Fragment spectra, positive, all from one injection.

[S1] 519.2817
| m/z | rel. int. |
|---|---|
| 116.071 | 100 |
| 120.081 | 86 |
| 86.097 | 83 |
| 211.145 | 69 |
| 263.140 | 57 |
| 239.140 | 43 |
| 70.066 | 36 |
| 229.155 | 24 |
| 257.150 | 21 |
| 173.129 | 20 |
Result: Likely formula C26H38N4O7 ([M+H]+, ion C26H39N4O7+). Confidence 0.96. RT 178 s.
Fragment ions: 70.066 C4H8N+; 86.097 C5H12N+; 116.071 C5H10NO2+; 120.081 C8H10N+; 173.129 C8H17N2O2+; 211.145 C11H19N2O2+; 229.155 C11H21N2O3+; 239.140 C12H19N2O3+; 257.150 C12H21N2O4+; 263.140 C14H19N2O3+

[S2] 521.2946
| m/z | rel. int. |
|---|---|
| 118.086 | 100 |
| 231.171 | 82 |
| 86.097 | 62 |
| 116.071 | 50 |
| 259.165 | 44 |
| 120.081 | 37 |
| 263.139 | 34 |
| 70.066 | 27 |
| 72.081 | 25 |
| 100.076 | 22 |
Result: Likely formula C26H40N4O7 ([M+H]+, ion C26H41N4O7+). Likely class: Carboxylic acids and derivatives. Confidence 0.98. RT 180 s.
Fragment ions: 70.066 C4H8N+; 72.081 C4H10N+; 86.097 C5H12N+; 100.076 C5H10NO+; 116.071 C5H10NO2+; 118.086 C5H12NO2+; 120.081 C8H10N+; 231.171 C11H23N2O3+; 259.165 C12H23N2O4+; 263.139 C14H19N2O3+

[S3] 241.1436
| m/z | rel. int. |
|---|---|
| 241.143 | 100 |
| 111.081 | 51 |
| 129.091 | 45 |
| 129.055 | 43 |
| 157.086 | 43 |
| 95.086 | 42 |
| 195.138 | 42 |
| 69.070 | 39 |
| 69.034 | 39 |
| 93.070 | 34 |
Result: Formula C13H20O4 ([M+H]+), rings plus double bonds: 4. No structure assigned. RT 183 s.
Fragment ions: 69.034 C4H5O+; 69.070 C5H9+; 93.070 C7H9+; 95.086 C7H11+; 111.081 C7H11O+; 129.055 C6H9O3+; 129.091 C7H13O2+; 157.086 C8H13O3+; 195.138 C12H19O2+; 241.143 C13H21O4+ (precursor)

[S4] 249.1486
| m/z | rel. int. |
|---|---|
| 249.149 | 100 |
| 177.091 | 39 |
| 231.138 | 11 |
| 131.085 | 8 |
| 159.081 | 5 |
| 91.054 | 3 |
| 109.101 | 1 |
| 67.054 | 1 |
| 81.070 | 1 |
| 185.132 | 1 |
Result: The ion is C15H21O3+. Confidence 1.00. RT 183 s.
Fragment ions: 91.054 C7H7+; 131.085 C10H11+; 159.081 C11H11O+; 177.091 C11H13O2+; 231.138 C15H19O2+; 249.149 C15H21O3+ (precursor)

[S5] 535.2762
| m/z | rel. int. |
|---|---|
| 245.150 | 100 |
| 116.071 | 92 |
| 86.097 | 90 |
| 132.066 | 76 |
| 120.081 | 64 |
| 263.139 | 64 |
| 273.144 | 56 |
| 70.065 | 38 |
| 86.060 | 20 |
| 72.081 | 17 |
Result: The ion is C26H39N4O8+. Confidence 0.94. RT 183 s.
Fragment ions: 70.065 C4H8N+; 72.081 C4H10N+; 86.060 C4H8NO+; 86.097 C5H12N+; 116.071 C5H10NO2+; 120.081 C8H10N+; 132.066 C5H10NO3+; 245.150 C11H21N2O4+; 263.139 C14H19N2O3+; 273.144 C12H21N2O5+

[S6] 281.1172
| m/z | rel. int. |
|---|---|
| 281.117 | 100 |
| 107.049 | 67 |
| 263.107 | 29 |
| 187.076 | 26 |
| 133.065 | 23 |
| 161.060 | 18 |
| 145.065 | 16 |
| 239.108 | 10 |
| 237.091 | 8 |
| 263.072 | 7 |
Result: The ion is C18H17O3+. Confidence 1.00. RT 191 s.
Fragment ions: 107.049 C7H7O+; 133.065 C9H9O+; 145.065 C10H9O+; 161.060 C10H9O2+; 187.076 C12H11O2+; 237.091 C16H13O2+; 239.108 C16H15O2+; 263.107 C18H15O2+; 281.117 C18H17O3+ (precursor)

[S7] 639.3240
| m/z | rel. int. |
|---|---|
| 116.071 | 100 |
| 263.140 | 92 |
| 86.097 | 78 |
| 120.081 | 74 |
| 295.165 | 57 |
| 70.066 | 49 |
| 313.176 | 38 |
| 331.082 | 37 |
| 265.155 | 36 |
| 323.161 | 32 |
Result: Likely formula C30H46N4O11 ([M+H]+, ion C30H47N4O11+). Likely class: Carboxylic acids and derivatives. Confidence 0.91. RT 191 s.
Ranked candidates for C30H46N4O11 [M+H]+: CC(C)CC(NC(=O)C(NCC(=O)C(O)C(O)C(O)CO)C(C)O)C(=O)NC(Cc1ccccc1)C(=O)N1CCCC1C(=O)O (in silico) (11%); CCC(C)C(NC(=O)C(NCC(=O)C(O)C(O)C(O)CO)C(C)O)C(=O)NC(Cc1ccccc1)C(=O)N1CCCC1C(=O)O (in silico) (10%); not listed (79%)
Fragment ions: 70.066 C4H8N+; 86.097 C5H12N+; 116.071 C5H10NO2+; 120.081 C8H10N+; 263.140 C14H19N2O3+; 265.155 C14H21N2O3+; 295.165 C15H23N2O4+; 313.176 C15H25N2O5+; 323.161 C16H23N2O5+

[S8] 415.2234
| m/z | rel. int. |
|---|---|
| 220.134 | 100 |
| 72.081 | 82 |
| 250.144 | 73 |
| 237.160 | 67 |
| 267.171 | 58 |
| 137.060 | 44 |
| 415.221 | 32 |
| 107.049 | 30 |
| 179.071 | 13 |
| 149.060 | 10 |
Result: Likely formula C23H30N2O5 ([M+H]+, ion C23H31N2O5+). Confidence 1.00. RT 193 s.
Ranked candidates for C23H30N2O5 [M+H]+: COc1cc(CCC(=O)NCCCCNC(=O)CCc2ccc(O)cc2)ccc1O (in silico) (21%); not listed (79%)
Fragment ions: 72.081 C4H10N+; 107.049 C7H7O+; 137.060 C8H9O2+; 149.060 C9H9O2+; 179.071 C10H11O3+; 220.134 C13H18NO2+; 237.160 C13H21N2O2+; 250.144 C14H20NO3+; 267.171 C14H23N2O3+; 415.221 C23H31N2O5+ (precursor)

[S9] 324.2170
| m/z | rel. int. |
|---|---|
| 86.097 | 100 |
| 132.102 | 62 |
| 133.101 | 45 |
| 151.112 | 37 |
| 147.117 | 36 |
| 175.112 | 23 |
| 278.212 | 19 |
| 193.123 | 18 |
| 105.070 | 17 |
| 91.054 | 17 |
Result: [M+H]+ of JA-L-Ile (C18H29NO4); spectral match. CCC=CCC1C(=O)CCC1CC(=O)NC(C(=O)O)C(C)CC A positional isomer or stereoisomer could give the same spectrum. RT 196 s.
Fragment ions: 86.097 C5H12N+; 91.054 C7H7+; 105.070 C8H9+; 132.102 C6H14NO2+; 133.101 C10H13+; 147.117 C11H15+; 151.112 C10H15O+; 175.112 C12H15O+; 193.123 C12H17O2+; 278.212 C17H28NO2+

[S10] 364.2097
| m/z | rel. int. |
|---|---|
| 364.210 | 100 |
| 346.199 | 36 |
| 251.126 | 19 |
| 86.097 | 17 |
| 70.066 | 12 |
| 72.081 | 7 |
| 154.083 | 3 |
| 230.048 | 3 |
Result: Likely formula C18H31NO5 ([M+Na]+, ion C18H31NNaO5+). Confidence 0.96. RT 197 s.
Fragment ions: 70.066 C4H8N+; 72.081 C4H10N+; 86.097 C5H12N+; 154.083 C6H13NNaO2+; 251.126 C12H20NaO4+; 346.199 C18H29NNaO4+; 364.210 C18H31NNaO5+ (precursor)

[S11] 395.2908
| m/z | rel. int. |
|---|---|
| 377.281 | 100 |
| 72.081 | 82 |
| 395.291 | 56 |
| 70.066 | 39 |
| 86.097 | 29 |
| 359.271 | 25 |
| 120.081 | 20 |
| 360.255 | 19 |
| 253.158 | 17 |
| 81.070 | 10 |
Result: Likely formula C22H38N2O4 ([M+H]+, ion C22H39N2O4+). Confidence 0.90. RT 197 s.
Fragment ions: 70.066 C4H8N+; 72.081 C4H10N+; 81.070 C6H9+; 86.097 C5H12N+; 120.081 C8H10N+; 359.271 C22H35N2O2+; 360.255 C22H34NO3+; 377.281 C22H37N2O3+; 395.291 C22H39N2O4+ (precursor)

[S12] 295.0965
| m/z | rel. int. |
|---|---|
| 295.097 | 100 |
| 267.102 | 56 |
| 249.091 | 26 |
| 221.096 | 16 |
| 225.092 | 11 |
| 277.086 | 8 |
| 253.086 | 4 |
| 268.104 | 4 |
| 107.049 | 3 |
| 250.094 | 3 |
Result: The ion is C18H15O4+. Confidence 1.00. RT 198 s.
Fragment ions: 107.049 C7H7O+; 221.096 C16H13O+; 225.092 C15H13O2+; 249.091 C17H13O2+; 253.086 C16H13O3+; 267.102 C17H15O3+; 277.086 C18H13O3+; 295.097 C18H15O4+ (precursor)

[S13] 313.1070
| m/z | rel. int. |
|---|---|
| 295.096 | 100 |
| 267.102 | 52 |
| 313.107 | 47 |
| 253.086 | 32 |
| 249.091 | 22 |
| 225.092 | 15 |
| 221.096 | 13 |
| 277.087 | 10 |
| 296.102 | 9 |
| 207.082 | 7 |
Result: Likely formula C18H16O5 ([M+H]+, ion C18H17O5+). Confidence 0.90. RT 199 s.
Fragment ions: 207.082 C15H11O+; 221.096 C16H13O+; 225.092 C15H13O2+; 249.091 C17H13O2+; 253.086 C16H13O3+; 267.102 C17H15O3+; 277.087 C18H13O3+; 295.096 C18H15O4+; 313.107 C18H17O5+ (precursor)

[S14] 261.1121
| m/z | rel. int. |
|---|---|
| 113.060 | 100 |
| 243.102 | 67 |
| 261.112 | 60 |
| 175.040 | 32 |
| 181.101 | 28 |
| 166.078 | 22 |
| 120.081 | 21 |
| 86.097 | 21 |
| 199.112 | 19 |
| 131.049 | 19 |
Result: Formula only (level 4): ion C15H17O4+; adduct uncertain. RT 205 s.
Fragment ions: 113.060 C6H9O2+; 131.049 C9H7O+; 166.078 C13H10+•; 175.040 C10H7O3+; 181.101 C14H13+; 199.112 C14H15O+; 243.102 C15H15O3+; 261.112 C15H17O4+ (precursor)

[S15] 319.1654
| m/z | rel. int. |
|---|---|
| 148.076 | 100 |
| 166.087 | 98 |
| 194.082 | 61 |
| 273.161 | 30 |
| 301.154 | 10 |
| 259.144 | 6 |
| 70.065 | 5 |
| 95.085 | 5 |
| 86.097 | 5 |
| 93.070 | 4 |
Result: Likely formula C17H22N2O4 ([M+H]+, ion C17H23N2O4+). Confidence 0.95. RT 208 s.
Fragment ions: 70.065 C4H8N+; 86.097 C5H12N+; 93.070 C7H9+; 95.085 C7H11+; 148.076 C9H10NO+; 166.087 C9H12NO2+; 194.082 C10H12NO3+; 259.144 C15H19N2O2+; 273.161 C16H21N2O2+; 301.154 C17H21N2O3+

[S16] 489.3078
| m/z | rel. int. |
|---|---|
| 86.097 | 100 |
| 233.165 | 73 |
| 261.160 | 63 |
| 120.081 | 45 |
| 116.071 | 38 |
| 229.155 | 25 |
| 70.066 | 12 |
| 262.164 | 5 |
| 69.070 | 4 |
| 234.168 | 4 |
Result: The ion is C26H41N4O5+. Confidence 1.00. RT 208 s.
Fragment ions: 69.070 C5H9+; 70.066 C4H8N+; 86.097 C5H12N+; 116.071 C5H10NO2+; 120.081 C8H10N+; 229.155 C11H21N2O3+; 233.165 C14H21N2O+; 261.160 C15H21N2O2+

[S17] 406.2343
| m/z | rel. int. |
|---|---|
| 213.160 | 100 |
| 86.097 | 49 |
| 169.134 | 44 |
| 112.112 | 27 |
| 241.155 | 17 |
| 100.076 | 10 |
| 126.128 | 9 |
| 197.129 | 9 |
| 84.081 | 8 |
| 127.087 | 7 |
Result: Likely formula C21H31N3O5 ([M+H]+, ion C21H32N3O5+). Confidence 0.96. RT 208 s.
Fragment ions: 84.081 C5H10N+; 86.097 C5H12N+; 100.076 C5H10NO+; 112.112 C7H14N+; 126.128 C8H16N+; 127.087 C6H11N2O+; 169.134 C9H17N2O+; 197.129 C10H17N2O2+; 213.160 C11H21N2O2+; 241.155 C12H21N2O3+

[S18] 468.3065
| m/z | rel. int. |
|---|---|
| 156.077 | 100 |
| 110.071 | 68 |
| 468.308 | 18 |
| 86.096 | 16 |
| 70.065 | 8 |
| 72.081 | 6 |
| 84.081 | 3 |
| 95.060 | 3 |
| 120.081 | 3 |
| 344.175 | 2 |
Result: The ion is C24H42N3O6+. Confidence 1.00. RT 209 s.
Fragment ions: 70.065 C4H8N+; 72.081 C4H10N+; 86.096 C5H12N+; 110.071 C5H8N3+; 156.077 C6H10N3O2+; 468.308 C24H42N3O6+ (precursor)

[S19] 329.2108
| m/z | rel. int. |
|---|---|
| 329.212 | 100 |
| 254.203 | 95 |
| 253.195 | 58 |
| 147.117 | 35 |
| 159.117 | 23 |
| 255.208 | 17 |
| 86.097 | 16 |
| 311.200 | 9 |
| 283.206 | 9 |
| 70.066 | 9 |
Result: Precursor ion composition C21H29O3+; no structure assigned. RT 210 s.
Fragment ions: 147.117 C11H15+; 159.117 C12H15+; 253.195 C19H25+; 254.203 C19H26+•; 283.206 C20H27O+; 311.200 C21H27O2+; 329.212 C21H29O3+ (precursor)

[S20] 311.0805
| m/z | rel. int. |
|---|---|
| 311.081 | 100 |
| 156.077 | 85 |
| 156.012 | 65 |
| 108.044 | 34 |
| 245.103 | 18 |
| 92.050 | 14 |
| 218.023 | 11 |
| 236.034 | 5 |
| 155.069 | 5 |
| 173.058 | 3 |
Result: Putatively Sulfadimethoxine (C12H14N4O4S, [M+H]+): COc1cc(NS(=O)(=O)c2ccc(N)cc2)nc(OC)n1 Alternative with the same formula: Sulfadoxine (COc1ncnc(NS(=O)(=O)c2ccc(N)cc2)c1OC). RT 211 s.
Fragment ions: 92.050 C6H6N+; 108.044 C6H6NO+; 156.012 C6H6NO2S+; 156.077 C6H10N3O2+; 218.023 C6H8N3O4S+; 245.103 C12H13N4O2+; 311.081 C12H15N4O4S+ (precursor)

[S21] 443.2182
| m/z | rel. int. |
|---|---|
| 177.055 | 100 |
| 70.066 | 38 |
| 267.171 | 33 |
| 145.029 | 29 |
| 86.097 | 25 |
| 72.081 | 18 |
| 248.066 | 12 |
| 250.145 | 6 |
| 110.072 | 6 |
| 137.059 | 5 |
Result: The ion is C24H31N2O6+. Likely class: Cinnamic acids and derivatives. Confidence 0.95. RT 212 s.
Fragment ions: 70.066 C4H8N+; 72.081 C4H10N+; 86.097 C5H12N+; 137.059 C8H9O2+; 145.029 C9H5O2+; 177.055 C10H9O3+; 250.145 C14H20NO3+; 267.171 C14H23N2O3+

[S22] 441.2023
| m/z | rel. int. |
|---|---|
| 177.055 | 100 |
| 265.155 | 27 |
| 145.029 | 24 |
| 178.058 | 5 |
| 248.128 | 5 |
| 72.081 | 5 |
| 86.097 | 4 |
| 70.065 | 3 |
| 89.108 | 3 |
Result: Level 3: C24H28N2O6 | [M+H]+ | Diferuloyl putrescine or isomer | COc1cc(C=CC(=O)NCCCCNC(=O)C=Cc2ccc(O)c(OC)c2)ccc1O. RT 215 s.
Fragment ions: 145.029 C9H5O2+; 177.055 C10H9O3+; 248.128 C14H18NO3+; 265.155 C14H21N2O3+

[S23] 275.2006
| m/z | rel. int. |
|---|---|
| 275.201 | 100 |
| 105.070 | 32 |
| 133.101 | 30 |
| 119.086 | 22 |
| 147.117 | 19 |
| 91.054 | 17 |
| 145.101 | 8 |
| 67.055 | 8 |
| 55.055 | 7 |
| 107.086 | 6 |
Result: Formula only (level 4): ion C18H27O2+; adduct uncertain. RT 216 s.
Fragment ions: 55.055 C4H7+; 67.055 C5H7+; 91.054 C7H7+; 105.070 C8H9+; 107.086 C8H11+; 119.086 C9H11+; 133.101 C10H13+; 145.101 C11H13+; 147.117 C11H15+; 275.201 C18H27O2+ (precursor)

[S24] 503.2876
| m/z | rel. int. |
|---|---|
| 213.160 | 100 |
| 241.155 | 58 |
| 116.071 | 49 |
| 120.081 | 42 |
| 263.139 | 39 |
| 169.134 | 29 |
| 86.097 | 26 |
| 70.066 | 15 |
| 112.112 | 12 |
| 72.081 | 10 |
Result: The ion is C26H39N4O6+. Confidence 0.96. RT 218 s.
Fragment ions: 70.066 C4H8N+; 72.081 C4H10N+; 86.097 C5H12N+; 112.112 C7H14N+; 116.071 C5H10NO2+; 120.081 C8H10N+; 169.134 C9H17N2O+; 213.160 C11H21N2O2+; 241.155 C12H21N2O3+; 263.139 C14H19N2O3+

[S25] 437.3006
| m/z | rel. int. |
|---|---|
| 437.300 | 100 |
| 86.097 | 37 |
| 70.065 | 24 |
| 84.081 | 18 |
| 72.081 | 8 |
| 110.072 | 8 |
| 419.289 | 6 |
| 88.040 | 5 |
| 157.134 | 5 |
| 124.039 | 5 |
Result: Level 4: C24H40N2O5 | [M+H]+. RT 219 s.
Fragment ions: 70.065 C4H8N+; 72.081 C4H10N+; 84.081 C5H10N+; 86.097 C5H12N+; 88.040 C3H6NO2+; 124.039 C6H6NO2+; 157.134 C8H17N2O+; 419.289 C24H39N2O4+; 437.300 C24H41N2O5+ (precursor)

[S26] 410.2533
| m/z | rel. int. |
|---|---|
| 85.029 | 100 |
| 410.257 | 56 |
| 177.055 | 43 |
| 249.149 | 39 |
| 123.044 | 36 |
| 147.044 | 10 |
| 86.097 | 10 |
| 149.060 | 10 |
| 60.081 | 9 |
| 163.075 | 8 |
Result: [M+H]+ of CAR 15:4;O2, C22H35NO6 (rule-based lipid annotation). RT 222 s.
Fragment ions: 60.081 C3H10N+; 85.029 C4H5O2+; 86.097 C5H12N+; 123.044 C7H7O2+; 147.044 C9H7O2+; 149.060 C9H9O2+; 163.075 C10H11O2+; 177.055 C10H9O3+; 249.149 C15H21O3+; 410.257 C22H36NO6+ (precursor)

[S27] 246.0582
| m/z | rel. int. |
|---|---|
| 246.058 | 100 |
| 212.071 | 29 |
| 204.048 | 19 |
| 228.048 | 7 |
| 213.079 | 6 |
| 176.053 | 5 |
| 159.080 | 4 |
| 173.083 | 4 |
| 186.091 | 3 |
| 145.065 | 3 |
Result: The ion is C13H12NO2S+. Confidence 1.00. RT 225 s.
Fragment ions: 145.065 C10H9O+; 159.080 C11H11O+; 173.083 C11H11NO+•; 176.053 C10H10NS+; 186.091 C12H12NO+; 204.048 C11H10NOS+; 212.071 C13H10NO2+; 213.079 C13H11NO2+•; 228.048 C13H10NOS+; 246.058 C13H12NO2S+ (precursor)

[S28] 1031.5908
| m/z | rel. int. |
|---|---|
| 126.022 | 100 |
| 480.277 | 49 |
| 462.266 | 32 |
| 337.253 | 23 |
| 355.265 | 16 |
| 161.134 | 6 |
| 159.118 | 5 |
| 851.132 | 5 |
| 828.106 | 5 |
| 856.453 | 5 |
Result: The ion is C52H91N2O14S2+. Confidence 0.99. RT 225 s.
Ranked candidates for C26H45NO7S [2M+H]+: taurohyocholic acid, CC(CCC(=O)NCCS(=O)(=O)O)C1CCC2C3C(O)C(O)C4CC(O)CCC4(C)C3CCC12C (30%); not listed (70%)
Fragment ions: 126.022 C2H8NO3S+; 159.118 C12H15+; 355.265 C24H35O2+

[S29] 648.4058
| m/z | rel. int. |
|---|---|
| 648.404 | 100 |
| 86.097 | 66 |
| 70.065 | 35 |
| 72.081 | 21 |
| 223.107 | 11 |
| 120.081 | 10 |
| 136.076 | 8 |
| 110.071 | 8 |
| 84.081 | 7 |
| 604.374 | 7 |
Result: Likely formula C30H55N7O7 ([M+Na]+, ion C30H55N7NaO7+). This ion alone may not settle the call. Confidence 0.91. RT 231 s.
Fragment ions: 70.065 C4H8N+; 72.081 C4H10N+; 84.081 C5H10N+; 86.097 C5H12N+; 110.071 C5H8N3+; 120.081 C8H10N+; 136.076 C8H10NO+; 223.107 C11H15N2O3+; 648.404 C30H55N7NaO7+ (precursor)

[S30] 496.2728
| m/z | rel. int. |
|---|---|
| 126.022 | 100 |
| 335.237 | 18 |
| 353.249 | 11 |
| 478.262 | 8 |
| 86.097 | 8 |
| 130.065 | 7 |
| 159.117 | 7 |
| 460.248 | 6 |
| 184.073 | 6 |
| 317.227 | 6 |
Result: Likely formula C26H41NO6S ([M+H]+, ion C26H42NO6S+). Confidence 0.83. RT 233 s.
Fragment ions: 86.097 C5H12N+; 126.022 C2H8NO3S+; 130.065 C9H8N+; 159.117 C12H15+; 317.227 C24H29+; 335.237 C24H31O+; 353.249 C24H33O2+; 478.262 C26H40NO5S+

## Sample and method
Organism or sample type: Mus musculus
Acquired on: Q Exactive
Preparation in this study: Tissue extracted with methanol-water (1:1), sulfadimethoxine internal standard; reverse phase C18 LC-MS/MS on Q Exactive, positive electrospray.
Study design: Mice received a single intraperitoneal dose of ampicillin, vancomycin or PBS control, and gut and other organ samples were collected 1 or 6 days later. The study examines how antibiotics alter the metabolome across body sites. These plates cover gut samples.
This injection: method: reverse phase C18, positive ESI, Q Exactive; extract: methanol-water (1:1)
Project: ABX 3D Mouse Plates 1-16
MassIVE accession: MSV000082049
